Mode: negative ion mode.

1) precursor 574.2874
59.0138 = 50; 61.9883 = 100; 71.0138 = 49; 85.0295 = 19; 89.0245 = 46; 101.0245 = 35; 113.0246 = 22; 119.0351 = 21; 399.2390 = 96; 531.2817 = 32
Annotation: Tentative composition C27H44NO12-. Estimated probability 0.66. Energy setting: 27.5.
Assigned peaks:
59.0138 = C2H3O2-
71.0138 = C3H3O2-
85.0295 = C4H5O2-
89.0245 = C3H5O3-
101.0245 = C4H5O3-
113.0246 = C5H5O3-
119.0351 = C4H7O4-
399.2390 = C21H35O7-
531.2817 = C26H43O11- (HNCO lost)

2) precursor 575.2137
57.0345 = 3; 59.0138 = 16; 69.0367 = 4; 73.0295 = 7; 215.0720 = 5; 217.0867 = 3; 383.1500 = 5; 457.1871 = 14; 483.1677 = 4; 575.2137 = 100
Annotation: Ion C29H35O12-, likely [M-H]- of C29H36O12; structure open. Estimated probability 0.97. Energy setting: 27.5.
Assigned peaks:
57.0345 = C3H5O-
59.0138 = C2H3O2-
73.0295 = C3H5O2-
215.0720 = C13H11O3-
217.0867 = C13H13O3-
383.1500 = C22H23O6-
457.1871 = C25H29O8-
483.1677 = C26H27O9- (C3H8O3 lost)
575.2137 = precursor

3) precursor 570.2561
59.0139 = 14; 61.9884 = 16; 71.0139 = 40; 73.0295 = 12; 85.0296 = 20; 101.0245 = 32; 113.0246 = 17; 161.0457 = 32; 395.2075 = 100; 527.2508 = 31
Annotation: Precursor ion composition C27H40NO12-; no structure assigned. Energy setting: 27.5.
Assigned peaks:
59.0139 = C2H3O2-
71.0139 = C3H3O2-
73.0295 = C3H5O2-
85.0296 = C4H5O2-
101.0245 = C4H5O3-
113.0246 = C5H5O3-
161.0457 = C6H9O5-
395.2075 = C21H31O7-
527.2508 = C26H39O11- (HNCO lost)

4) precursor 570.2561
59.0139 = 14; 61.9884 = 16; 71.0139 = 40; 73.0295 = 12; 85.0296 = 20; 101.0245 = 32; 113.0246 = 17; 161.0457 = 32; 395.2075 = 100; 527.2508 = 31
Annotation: The ion is best explained as C27H40NO12-. Energy setting: 27.5.
Assigned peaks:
59.0139 = C2H3O2-
71.0139 = C3H3O2-
73.0295 = C3H5O2-
85.0296 = C4H5O2-
101.0245 = C4H5O3-
113.0246 = C5H5O3-
161.0457 = C6H9O5-
395.2075 = C21H31O7-
527.2508 = C26H39O11- (HNCO lost)

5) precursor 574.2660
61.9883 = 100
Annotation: Precursor ion composition C30H40NO10-; no structure assigned. Energy setting: 27.5.

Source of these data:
Source given for the study: Schisandra chinensis
Mass spectrometer: Q Exactive
Project: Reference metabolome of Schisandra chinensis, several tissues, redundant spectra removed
